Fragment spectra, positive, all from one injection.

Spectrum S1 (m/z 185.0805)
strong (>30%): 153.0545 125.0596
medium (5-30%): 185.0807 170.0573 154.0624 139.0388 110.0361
Neutral formula C9H12O4 ([M+H]+); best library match 3,4,5-Trimethoxyphenol, SMILES COc1cc(O)cc(OC)c1OC. Compound class: Benzenoids / Phenols. RT 3.4 min.
Peak formulas, by exact mass: 185.0807 precursor; 154.0624 C8H10O3+•; 153.0545 C8H9O3+ loss of CH4O; 139.0388 C7H7O3+ loss of C2H6O; 125.0596 C7H9O2+ loss of C2H4O2

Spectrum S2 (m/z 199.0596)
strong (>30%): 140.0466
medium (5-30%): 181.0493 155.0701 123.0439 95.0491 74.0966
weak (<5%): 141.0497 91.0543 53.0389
[M+H]+ of Syringic acid (C9H10O5); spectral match. COc1cc(C(=O)O)cc(OC)c1O. Compound class: Benzene and substituted derivatives. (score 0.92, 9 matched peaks). RT 3.4 min.
Peak formulas, by exact mass: 181.0493 C9H9O4+ loss of H2O; 155.0701 C8H11O3+ loss of CO2; 140.0466 C7H8O3+•; 123.0439 C7H7O2+ loss of C2H4O3; 95.0491 C6H7O+; 53.0389 C4H5+

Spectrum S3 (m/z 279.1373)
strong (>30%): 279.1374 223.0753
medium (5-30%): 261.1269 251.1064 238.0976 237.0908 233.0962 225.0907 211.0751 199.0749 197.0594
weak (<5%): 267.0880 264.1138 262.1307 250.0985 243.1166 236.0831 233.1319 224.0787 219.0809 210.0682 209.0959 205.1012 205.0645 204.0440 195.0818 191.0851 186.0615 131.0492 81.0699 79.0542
Composition C19H19O2+; not identified further. Confidence 1.00. RT 3.5 min.
Peak formulas, by exact mass: 279.1374 precursor; 261.1269 C19H17O+ loss of H2O; 251.1064 C17H15O2+ loss of C2H4; 237.0908 C16H13O2+ loss of C3H6; 233.1319 C18H17+ loss of CH2O2; 233.0962 C17H13O+ loss of C2H6O; 225.0907 C15H13O2+ loss of C4H6; 223.0753 C15H11O2+ loss of C4H8; 219.0809 C16H11O+ loss of C3H8O; 211.0751 C14H11O2+ loss of C5H8; 209.0959 C15H13O+ loss of C4H6O; 205.0645 C15H9O+ loss of C4H10O; 199.0749 C13H11O2+ loss of C6H8; 197.0594 C13H9O2+ loss of C6H10; 81.0699 C6H9+; 79.0542 C6H7+

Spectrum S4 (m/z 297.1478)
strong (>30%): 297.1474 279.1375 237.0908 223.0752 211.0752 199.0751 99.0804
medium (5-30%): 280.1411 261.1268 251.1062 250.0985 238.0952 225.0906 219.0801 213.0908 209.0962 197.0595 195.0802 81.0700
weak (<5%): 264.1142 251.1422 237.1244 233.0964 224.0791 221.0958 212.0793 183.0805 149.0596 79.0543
Composition C19H21O3+; not identified further. Confidence 1.00. RT 3.5 min.
Peak formulas, by exact mass: 297.1474 precursor; 279.1375 C19H19O2+ loss of H2O; 261.1268 C19H17O+ loss of 2 H2O; 251.1062 C17H15O2+ loss of C2H6O; 237.0908 C16H13O2+ loss of C3H8O; 233.0964 C17H13O+ loss of C2H8O2; 225.0906 C15H13O2+ loss of C4H8O; 223.0752 C15H11O2+ loss of C4H10O; 219.0801 C16H11O+ loss of C3H10O2; 213.0908 C14H13O2+ loss of C5H8O; 211.0752 C14H11O2+ loss of C5H10O; 209.0962 C15H13O+ loss of C4H8O2; 199.0751 C13H11O2+ loss of C6H10O; 197.0595 C13H9O2+; 195.0802 C14H11O+; 183.0805 C13H11O+; 149.0596 C9H9O2+; 99.0804 C6H11O+; 81.0700 C6H9+

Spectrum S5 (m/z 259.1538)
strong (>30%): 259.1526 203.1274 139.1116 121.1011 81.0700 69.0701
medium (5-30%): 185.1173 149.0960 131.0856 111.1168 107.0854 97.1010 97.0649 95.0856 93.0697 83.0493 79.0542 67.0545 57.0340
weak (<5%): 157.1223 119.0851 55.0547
Tentative composition C13H23O5+. Confidence 0.88. RT 3.5 min.
Chance of each structure for C13H22O5 [M+H]+: 10-(oxiran-2-ylmethoxy)-10-oxodecanoic acid, O=C(O)CCCCCCCCC(=O)OCC1CO1: 0.22; something else: 0.78
Peak formulas, by exact mass: 259.1526 precursor; 203.1274 C10H19O4+ loss of C3H4O; 185.1173 C10H17O3+ loss of C3H6O2; 157.1223 C9H17O2+; 149.0960 C10H13O+; 139.1116 C9H15O+; 131.0856 C10H11+; 121.1011 C9H13+; 111.1168 C8H15+; 107.0854 C8H11+; 97.1010 C7H13+; 97.0649 C6H9O+; 95.0856 C7H11+; 93.0697 C7H9+; 83.0493 C5H7O+; 81.0700 C6H9+; 79.0542 C6H7+; 69.0701 C5H9+; 67.0545 C5H7+; 57.0340 C3H5O+; 55.0547 C4H7+

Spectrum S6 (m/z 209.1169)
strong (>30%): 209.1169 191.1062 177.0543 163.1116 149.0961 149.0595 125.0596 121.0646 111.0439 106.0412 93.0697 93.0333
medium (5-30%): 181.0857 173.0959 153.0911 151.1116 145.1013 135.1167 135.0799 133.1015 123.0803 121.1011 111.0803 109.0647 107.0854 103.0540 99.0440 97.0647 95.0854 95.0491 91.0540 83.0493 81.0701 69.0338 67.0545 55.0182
Composition C12H17O3+; not identified further. Confidence 0.99. RT 3.5 min.
Peak formulas, by exact mass: 209.1169 precursor; 191.1062 C12H15O2+ loss of H2O; 181.0857 C10H13O3+ loss of C2H4; 173.0959 C12H13O+ loss of 2 H2O; 163.1116 C11H15O+ loss of CH2O2; 153.0911 C9H13O2+ loss of C3H4O; 151.1116 C10H15O+ loss of C2H2O2; 149.0961 C10H13O+ loss of C2H4O2; 149.0595 C9H9O2+ loss of C3H8O; 145.1013 C11H13+ loss of CH2O2 + H2O; 135.1167 C10H15+ loss of C2H2O3; 135.0799 C9H11O+ loss of C3H6O2; 133.1015 C10H13+ loss of C2H4O3; 125.0596 C7H9O2+ loss of C5H8O; 123.0803 C8H11O+ loss of C4H6O2; 121.1011 C9H13+ loss of C3H4O3; 121.0646 C8H9O+ loss of C4H8O2; 111.0803 C7H11O+ loss of C5H6O2; 111.0439 C6H7O2+ loss of C6H10O; 109.0647 C7H9O+; 107.0854 C8H11+; 106.0412 C7H6O+•; 103.0540 C8H7+; 99.0440 C5H7O2+; 97.0647 C6H9O+; 95.0854 C7H11+; 95.0491 C6H7O+; 93.0697 C7H9+; 93.0333 C6H5O+; 91.0540 C7H7+; 83.0493 C5H7O+; 81.0701 C6H9+; 69.0338 C4H5O+; 67.0545 C5H7+; 55.0182 C3H3O+

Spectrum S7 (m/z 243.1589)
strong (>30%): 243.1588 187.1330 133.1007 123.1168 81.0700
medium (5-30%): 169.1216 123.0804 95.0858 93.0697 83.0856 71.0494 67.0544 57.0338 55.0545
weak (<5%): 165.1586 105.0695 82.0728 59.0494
Likely formula C13H22O4 ([M+H]+, ion C13H23O4+). Confidence 0.94. RT 3.5 min.
Peak formulas, by exact mass: 243.1588 precursor; 187.1330 C10H19O3+ loss of C3H4O; 169.1216 C10H17O2+ loss of C3H6O2; 133.1007 C10H13+; 123.1168 C9H15+; 123.0804 C8H11O+; 105.0695 C8H9+; 95.0858 C7H11+; 93.0697 C7H9+; 83.0856 C6H11+; 81.0700 C6H9+; 71.0494 C4H7O+; 67.0544 C5H7+; 59.0494 C3H7O+; 57.0338 C3H5O+; 55.0545 C4H7+

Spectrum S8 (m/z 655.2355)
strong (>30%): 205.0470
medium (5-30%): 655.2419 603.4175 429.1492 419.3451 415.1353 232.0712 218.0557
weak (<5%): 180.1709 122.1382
Likely formula C32H40O13 ([M+Na]+, ion C32H40NaO13+). Confidence 0.96. RT 3.5 min.
Chance of each structure for C32H40O13 [M+Na]+: COc1cc(C(O)C(CO)Oc2c(OC)cc(C(O)C(CO)Oc3c(OC)cc(C=CCO)cc3OC)cc2OC)ccc1O (in silico): 0.08; COc1cc(C(O)C(CO)Oc2c(OC)cc(C=CCO)cc2OC)ccc1OC(CO)C(O)c1cc(OC)c(O)c(OC)c1 (in silico): 0.03; something else: 0.89
Peak formulas, by exact mass: 655.2419 precursor; 415.1353 C20H24NaO8+; 232.0712 C11H13NaO4+•; 218.0557 C10H11NaO4+•; 205.0470 C9H10NaO4+

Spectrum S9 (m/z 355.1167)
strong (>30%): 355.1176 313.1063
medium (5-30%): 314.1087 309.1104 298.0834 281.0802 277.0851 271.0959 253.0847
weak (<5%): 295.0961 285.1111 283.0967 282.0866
Composition C20H19O6+; not identified further. Confidence 1.00. RT 3.6 min.
Chance of each structure for C20H18O6 [M+H]+: Triacetyl resveratrol, CC(=O)Oc1ccc(C=Cc2cc(OC(C)=O)cc(OC(C)=O)c2)cc1: 0.11; COc1cc(C=CC=O)cc(-c2cc(C=CC=O)cc(OC)c2O)c1O: 0.07; COc1cc(-c2oc3c(OC)cc(C=CCO)cc3c2C=O)ccc1O: 0.04; something else: 0.78
Peak formulas, by exact mass: 355.1176 precursor; 313.1063 C18H17O5+ loss of C2H2O; 295.0961 C18H15O4+ loss of C2H4O2; 285.1111 C17H17O4+ loss of C3H2O2; 283.0967 C17H15O4+ loss of C3H4O2; 281.0802 C17H13O4+ loss of C3H6O2; 277.0851 C18H13O3+ loss of C2H6O3; 271.0959 C16H15O4+ loss of C4H4O2

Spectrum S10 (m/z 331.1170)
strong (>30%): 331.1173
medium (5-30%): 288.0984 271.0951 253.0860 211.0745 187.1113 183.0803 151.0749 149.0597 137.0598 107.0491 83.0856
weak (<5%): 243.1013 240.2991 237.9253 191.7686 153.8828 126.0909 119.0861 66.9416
Likely formula C18H18O6 ([M+H]+, ion C18H19O6+). Confidence 0.95. RT 3.6 min.
Chance of each structure for C18H18O6 [M+H]+: Ficusal, COc1cc(C2Oc3c(OC)cc(C=O)cc3C2CO)ccc1O: 0.09; COc1cc(CCc2cc(C=O)c(O)c(OC)c2)cc(C=O)c1O: 0.05; COc1cc(O)cc(C2Oc3c(OC)cc(C=O)cc3C2CO)c1: 0.03; something else: 0.83
Peak formulas, by exact mass: 331.1173 precursor; 288.0984 C16H16O5+•; 253.0860 C16H13O3+ loss of C2H6O3; 243.1013 C15H15O3+ loss of C3H4O3; 211.0745 C14H11O2+; 187.1113 C13H15O+; 183.0803 C13H11O+; 151.0749 C9H11O2+; 149.0597 C9H9O2+; 137.0598 C8H9O2+; 119.0861 C9H11+; 107.0491 C7H7O+; 83.0856 C6H11+

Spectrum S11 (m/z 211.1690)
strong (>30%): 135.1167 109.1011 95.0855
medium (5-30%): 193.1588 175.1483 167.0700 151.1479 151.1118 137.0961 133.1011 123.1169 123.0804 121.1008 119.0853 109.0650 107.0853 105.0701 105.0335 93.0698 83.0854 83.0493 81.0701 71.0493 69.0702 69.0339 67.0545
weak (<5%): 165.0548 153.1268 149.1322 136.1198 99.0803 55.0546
Likely formula C13H22O2 ([M+H]+, ion C13H23O2+). Confidence 0.83. RT 3.6 min.
Peak formulas, by exact mass: 193.1588 C13H21O+ loss of H2O; 175.1483 C13H19+ loss of 2 H2O; 153.1268 C10H17O+ loss of C3H6O; 151.1479 C11H19+ loss of C2H4O2; 151.1118 C10H15O+ loss of C3H8O; 137.0961 C9H13O+ loss of C4H10O; 135.1167 C10H15+ loss of C3H8O2; 133.1011 C10H13+ loss of C3H10O2; 123.1169 C9H15+ loss of C4H8O2; 123.0804 C8H11O+ loss of C5H12O; 121.1008 C9H13+ loss of C4H10O2; 109.1011 C8H13+; 109.0650 C7H9O+; 107.0853 C8H11+; 105.0701 C8H9+; 95.0855 C7H11+; 93.0698 C7H9+; 83.0854 C6H11+; 83.0493 C5H7O+; 81.0701 C6H9+; 71.0493 C4H7O+; 69.0702 C5H9+; 69.0339 C4H5O+; 67.0545 C5H7+

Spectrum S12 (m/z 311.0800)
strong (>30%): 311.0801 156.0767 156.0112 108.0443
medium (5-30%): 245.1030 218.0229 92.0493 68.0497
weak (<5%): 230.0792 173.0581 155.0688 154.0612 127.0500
Neutral formula C12H14N4O4S ([M+H]+); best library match Sulfadimethoxine, SMILES COc1cc(NS(=O)(=O)c2ccc(N)cc2)nc(OC)n1. Class: Benzenoids / Benzene and substituted derivatives. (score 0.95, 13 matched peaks). RT 3.6 min.
Peak formulas, by exact mass: 311.0801 precursor; 245.1030 C12H13N4O2+ loss of H2O2S; 218.0229 C6H8N3O4S+ loss of C6H7N; 156.0767 C6H10N3O2+; 156.0112 C6H6NO2S+; 154.0612 C6H8N3O2+; 127.0500 C5H7N2O2+; 108.0443 C6H6NO+; 92.0493 C6H6N+

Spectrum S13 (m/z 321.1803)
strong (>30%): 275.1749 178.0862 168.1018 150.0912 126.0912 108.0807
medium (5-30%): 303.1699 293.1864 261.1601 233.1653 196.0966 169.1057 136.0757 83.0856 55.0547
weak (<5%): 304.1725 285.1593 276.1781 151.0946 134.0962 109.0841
Likely formula C17H24N2O4 ([M+H]+, ion C17H25N2O4+). Confidence 0.92. RT 3.7 min.
Peak formulas, by exact mass: 303.1699 C17H23N2O3+ loss of H2O; 293.1864 C16H25N2O3+ loss of CO; 285.1593 C17H21N2O2+ loss of 2 H2O; 275.1749 C16H23N2O2+ loss of CH2O2; 261.1601 C15H21N2O2+ loss of C2H4O2; 233.1653 C14H21N2O+ loss of C3H4O3; 196.0966 C10H14NO3+; 178.0862 C10H12NO2+; 168.1018 C9H14NO2+; 150.0912 C9H12NO+; 136.0757 C8H10NO+; 126.0912 C7H12NO+; 108.0807 C7H10N+; 83.0856 C6H11+; 55.0547 C4H7+

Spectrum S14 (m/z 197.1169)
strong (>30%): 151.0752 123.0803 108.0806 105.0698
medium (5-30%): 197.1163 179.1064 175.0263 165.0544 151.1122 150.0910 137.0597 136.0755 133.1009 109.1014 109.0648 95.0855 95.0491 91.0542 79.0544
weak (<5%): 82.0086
Composition C11H17O3+; not identified further. Confidence 1.00. RT 3.7 min.
Peak formulas, by exact mass: 197.1163 precursor; 179.1064 C11H15O2+ loss of H2O; 151.1122 C10H15O+ loss of CH2O2; 151.0752 C9H11O2+ loss of C2H6O; 137.0597 C8H9O2+ loss of C3H8O; 133.1009 C10H13+ loss of CH2O2 + H2O; 123.0803 C8H11O+ loss of C3H6O2; 109.1014 C8H13+ loss of C3H4O3; 109.0648 C7H9O+ loss of C4H8O2; 105.0698 C8H9+ loss of C3H8O3; 95.0855 C7H11+; 95.0491 C6H7O+; 91.0542 C7H7+; 79.0544 C6H7+

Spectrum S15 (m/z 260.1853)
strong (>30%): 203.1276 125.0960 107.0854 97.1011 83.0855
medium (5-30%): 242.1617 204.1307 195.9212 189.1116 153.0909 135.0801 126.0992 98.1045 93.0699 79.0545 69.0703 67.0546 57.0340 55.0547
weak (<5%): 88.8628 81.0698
Composition C13H26NO4+; not identified further. Confidence 0.98. RT 3.7 min.
Chance of each structure for C13H22O4 [M+NH4]+: 1,6-dioxacyclopentadecane-7,15-dione, O=C1CCCCCCCC(=O)OCCCCO1: 0.06; CC=CCOC(=O)CCCCCCCC(=O)O (in silico): 0.04; something else: 0.90
Peak formulas, by exact mass: 203.1276 C10H19O4+ loss of C3H7N; 189.1116 C9H17O4+ loss of C4H9N; 135.0801 C9H11O+; 125.0960 C8H13O+; 107.0854 C8H11+; 97.1011 C7H13+; 93.0699 C7H9+; 83.0855 C6H11+; 81.0698 C6H9+; 79.0545 C6H7+; 69.0703 C5H9+; 67.0546 C5H7+; 57.0340 C3H5O+; 55.0547 C4H7+

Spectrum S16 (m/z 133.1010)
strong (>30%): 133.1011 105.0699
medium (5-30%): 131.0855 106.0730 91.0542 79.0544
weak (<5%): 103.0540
Composition C10H13+; not identified further. Confidence 1.00. RT 3.7 min.
Peak formulas, by exact mass: 133.1011 precursor; 105.0699 C8H9+ loss of C2H4; 103.0540 C8H7+ loss of C2H6; 91.0542 C7H7+ loss of C3H6; 79.0544 C6H7+ loss of C4H6

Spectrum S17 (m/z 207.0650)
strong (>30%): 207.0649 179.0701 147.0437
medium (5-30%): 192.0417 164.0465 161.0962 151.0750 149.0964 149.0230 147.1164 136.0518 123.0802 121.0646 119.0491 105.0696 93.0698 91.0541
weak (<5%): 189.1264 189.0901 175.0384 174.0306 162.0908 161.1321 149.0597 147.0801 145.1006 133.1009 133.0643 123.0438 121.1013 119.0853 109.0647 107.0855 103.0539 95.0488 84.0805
Composition C11H11O4+; not identified further. Confidence 1.00. RT 3.8 min.
Peak formulas, by exact mass: 207.0649 precursor; 192.0417 C10H8O4+•; 179.0701 C10H11O3+ loss of CO; 175.0384 C10H7O3+ loss of CH4O; 164.0465 C9H8O3+•; 151.0750 C9H11O2+ loss of C2O2; 149.0597 C9H9O2+ loss of C2H2O2; 149.0230 C8H5O3+ loss of C3H6O; 147.0437 C9H7O2+ loss of C2H4O2; 136.0518 C8H8O2+•; 133.0643 C9H9O+ loss of C2H2O3; 123.0802 C8H11O+ loss of C3O3; 123.0438 C7H7O2+ loss of C4H4O2; 121.0646 C8H9O+ loss of C3H2O3; 119.0853 C9H11+ loss of C2O4; 119.0491 C8H7O+ loss of C3H4O3; 109.0647 C7H9O+ loss of C4H2O3; 107.0855 C8H11+ loss of C3O4; 105.0696 C8H9+; 103.0539 C8H7+; 95.0488 C6H7O+; 93.0698 C7H9+; 91.0541 C7H7+

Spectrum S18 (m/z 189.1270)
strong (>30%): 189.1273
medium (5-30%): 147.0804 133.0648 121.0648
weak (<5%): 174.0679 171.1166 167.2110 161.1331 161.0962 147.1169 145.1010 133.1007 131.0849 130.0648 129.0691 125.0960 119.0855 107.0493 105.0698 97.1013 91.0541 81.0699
Composition C13H17O+; not identified further. Confidence 1.00. RT 3.8 min.
Peak formulas, by exact mass: 189.1273 precursor; 171.1166 C13H15+ loss of H2O; 161.1331 C12H17+ loss of CO; 161.0962 C11H13O+ loss of C2H4; 147.1169 C11H15+ loss of C2H2O; 147.0804 C10H11O+ loss of C3H6; 145.1010 C11H13+ loss of C2H4O; 133.1007 C10H13+ loss of C3H4O; 133.0648 C9H9O+ loss of C4H8; 131.0849 C10H11+ loss of C3H6O; 129.0691 C10H9+ loss of C3H8O; 125.0960 C8H13O+ loss of C5H4; 121.0648 C8H9O+ loss of C5H8; 119.0855 C9H11+ loss of C4H6O; 107.0493 C7H7O+ loss of C6H10; 105.0698 C8H9+ loss of C5H8O; 97.1013 C7H13+ loss of C6H4O; 91.0541 C7H7+ loss of C6H10O; 81.0699 C6H9+

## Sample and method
Sample origin: Homo sapiens
Instrument: Q Exactive
Preparation in this study: Stool extracted with ethanol-water (9:1); reverse-phase C18 LC-MS/MS on a Q Exactive, positive electrospray mode, 5 uL injection.
Sample metadata: method: C18 reverse phase, positive mode, Q Exactive; extract: ethanol-water (9:1); material: stool; time: visit 2; treatment: baseline (normal sleep)
Project: ONR Primary - Stool
Tags: metabolomics, GNPS, Humans, Sleep
Repository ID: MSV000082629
